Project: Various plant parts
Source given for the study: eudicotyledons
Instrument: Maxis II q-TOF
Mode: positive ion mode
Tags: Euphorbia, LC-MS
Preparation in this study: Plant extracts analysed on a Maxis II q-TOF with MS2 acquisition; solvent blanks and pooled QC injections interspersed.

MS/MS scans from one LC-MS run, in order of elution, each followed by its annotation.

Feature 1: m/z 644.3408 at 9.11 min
- <5%: 447.255 / 385.236 / 301.214 / 284.207 / 255.210 / 227.142 / 223.147 [C17H19+] / 195.116 [C15H15+] / 171.116 / 157.101 / 145.101
- 5-20%: 387.232 [C27H31O2+] / 343.227 [C22H31O3+] / 326.219 / 266.198 / 209.132 [C16H17+] / 197.132 [C15H17+] / 121.101 / 105.033 [C7H5O+]
- >20%: 325.216 [C22H29O2+] / 283.205 [C20H27O+] / 265.195 [C20H25+]
-> C35H50NO10+; most likely C35H46O10 as [M+NH4]+. No structure assigned.

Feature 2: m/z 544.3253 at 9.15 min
- 5-20%: 389.244 / 303.239 / 294.171 [C16H24NO4+] / 286.223 / 268.214 / 229.160 / 225.166 / 211.147 [C16H19+] / 201.130 / 197.132 [C15H17+] / 173.132 [C13H17+] / 161.132 / 157.103 / 145.101 / 133.101 / 109.102
- >20%: 467.281 / 345.240 [C22H33O3+] / 327.230 [C22H31O2+] / 285.221 [C20H29O+] / 267.210 [C20H27+] / 123.117 [C9H15+]
-> C31H46NO7+; most likely C31H42O7 as [M+NH4]+. No structure assigned. Likely class: Prenol lipids.

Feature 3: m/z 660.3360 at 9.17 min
- 5-20%: 523.277 / 403.219 [C19H33NO8+•] / 343.226 [C22H31O3+] / 327.214 [C18H31O5+] / 326.218 / 284.211 / 267.199 / 225.162 [C17H21+] / 225.156 / 223.145 / 197.132 [C15H17+] / 195.119 / 171.116 [C13H15+] / 163.037 / 121.100 / 121.028 [C7H5O2+]
- >20%: 325.216 [C22H29O2+] / 301.212 / 283.204 [C20H27O+] / 266.198 / 265.194 [C20H25+] / 209.133 [C16H17+]
-> C35H50NO11+; most likely C35H46O11 as [M+NH4]+. No structure assigned. Likely class: Prenol lipids.

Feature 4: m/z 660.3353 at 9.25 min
- <5%: 463.245 / 403.223 [C27H31O3+] / 385.236 / 255.209 / 223.146 / 210.133 / 197.133 / 195.115 [C15H15+] / 171.114 / 157.102 / 145.101
- 5-20%: 343.226 [C22H31O3+] / 326.219 / 301.217 [C20H29O2+] / 284.208 / 266.198 / 209.133 [C16H17+] / 121.100 / 121.028 [C7H5O2+]
- >20%: 325.216 [C22H29O2+] / 283.205 [C20H27O+] / 265.195 [C20H25+]
-> C35H50NO11+; most likely C35H46O11 as [M+NH4]+. No structure assigned. Likely class: Prenol lipids.

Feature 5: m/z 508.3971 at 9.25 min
- >20%: 508.403 [precursor] / 473.362 [C30H49O4+ (loss of H2O + NH3)] / 439.356 / 203.178 [C15H23+] / 191.180 / 189.163 [C14H21+] / 175.148 [C13H19+] / 161.132 / 159.116 / 149.130 / 147.116 / 145.100 / 135.116 / 133.102 / 123.115 / 121.101 / 119.084 [C9H11+] / 109.101 [C8H13+] / 107.087 / 105.069 [C8H9+] / 95.086 [C7H11+] / 93.069 [C7H9+]
-> C30H54NO5+; most likely C30H50O5 as [M+NH4]+. No structure assigned.

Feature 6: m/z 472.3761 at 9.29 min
- <5%: 273.218 / 265.194 / 125.095
- 5-20%: 472.376 [precursor] / 438.344 / 419.331 [C30H43O+ (loss of 2 H2O + NH3)]
- >20%: 456.354 / 455.351 [C30H47O3+ (loss of NH3)] / 437.339 [C30H45O2+ (loss of H2O + NH3)]
-> The ion is C30H50NO3+.

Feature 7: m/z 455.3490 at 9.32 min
- <5%: 421.347 / 299.201 [C20H27O2+] / 283.208 / 257.190 [C18H25O+] / 255.202 / 247.168 [C16H23O2+] / 227.180 [C17H23+] / 201.165 / 189.160 / 175.146 / 161.132 / 159.113 / 149.132 [C11H17+] / 135.115 / 121.102 / 119.082 / 109.099 / 107.084
- 5-20%: 438.346 [C30H46O2+•] / 437.339 [C30H45O2+ (loss of H2O)] / 203.178 [C15H23+]
- >20%: 455.351 [precursor]
-> The ion is C30H47O3+.

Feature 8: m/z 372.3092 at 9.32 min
- <5%: 147.116 / 137.132 [C10H17+] / 133.100
- 5-20%: 355.281 / 338.275 / 264.240 / 246.229 / 179.179 [C13H23+] / 175.148 [C13H19+] / 165.163 [C12H21+] / 163.148 [C12H19+] / 161.132 / 151.148 [C11H19+] / 149.132 [C11H17+] / 123.117 [C9H15+] / 121.101 / 109.101 [C8H13+] / 95.086 [C7H11+] / 81.071 [C6H9+]
- >20%: 337.273 [C21H37O3+ (loss of H2O + NH3)] / 263.237 [C18H31O+] / 245.226 [C18H29+]
-> Lipid MG 18:2 (C21H38O4, [M+NH4]+); chains and positions are not fixed.

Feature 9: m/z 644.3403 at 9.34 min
- <5%: 567.296 / 447.251 / 405.242 / 385.237 / 301.215 / 284.210 / 255.210 / 223.147 [C17H19+] / 195.116 [C15H15+] / 171.117 / 157.102
- 5-20%: 387.230 [C27H31O2+] / 343.226 [C22H31O3+] / 326.219 / 266.198 / 209.133 [C16H17+] / 197.132 [C15H17+] / 121.101 / 105.032 [C7H5O+]
- >20%: 325.216 [C22H29O2+] / 283.205 [C20H27O+] / 265.195 [C20H25+]
-> C35H50NO10+; most likely C35H46O10 as [M+NH4]+. No structure assigned.

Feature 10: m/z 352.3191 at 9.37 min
- 5-20%: 334.308 [C22H40NO+ (loss of H2O)] / 226.179 [C13H24NO2+] / 212.201 [C13H26NO+] / 209.153 [C13H21O2+] / 193.159 [C13H21O+] / 175.149 / 163.149 / 149.133 / 128.142 [C8H18N+] / 127.111 [C8H15O+] / 123.117 [C9H15+] / 97.101 [C7H13+] / 81.070 [C6H9+]
- >20%: 352.319 [precursor] / 336.300 / 335.295 [C22H39O2+ (loss of NH3)] / 317.284 [C22H37O+ (loss of H2O + NH3)] / 224.202 / 210.185 [C13H24NO+] / 142.158 [C9H20N+] / 109.101 [C8H13+] / 95.085 [C7H11+]
-> The ion is C22H42NO2+.

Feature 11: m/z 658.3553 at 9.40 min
- <5%: 581.302 / 459.283 / 459.272 / 387.232 [C27H31O2+] / 339.232 / 255.210 / 171.117 [C13H15+] / 157.102 / 133.084
- 5-20%: 343.225 [C22H31O3+] / 326.220 / 284.209 / 266.198 / 223.147 [C17H19+] / 209.132 [C16H17+] / 197.131 [C15H17+] / 195.117 [C15H15+] / 121.101 / 105.032 [C7H5O+]
- >20%: 325.215 [C22H29O2+] / 283.204 [C20H27O+] / 265.195 [C20H25+]
-> C36H52NO10+; most likely C36H48O10 as [M+NH4]+. No structure assigned.

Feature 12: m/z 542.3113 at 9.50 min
- <5%: 466.263 / 405.242 [C27H33O3+] / 209.130 / 163.113 / 147.116
- 5-20%: 465.263 [C29H37O5+ (loss of C2H7NO2)] / 313.178 [C20H25O3+] / 301.217 [C20H29O2+] / 295.171 / 284.208 / 265.193 [C20H25+] / 255.210 [C19H27+] / 243.178 / 227.141 [C16H19O+] / 225.163 [C17H21+] / 223.147 [C17H19+] / 173.132 [C13H17+] / 161.096 [C11H13O+]
- >20%: 343.224 [C22H31O3+] / 283.204 [C20H27O+] / 109.100 [C8H13+] / 105.033 [C7H5O+]
-> C31H44NO7+; most likely C31H40O7 as [M+NH4]+. No structure assigned.
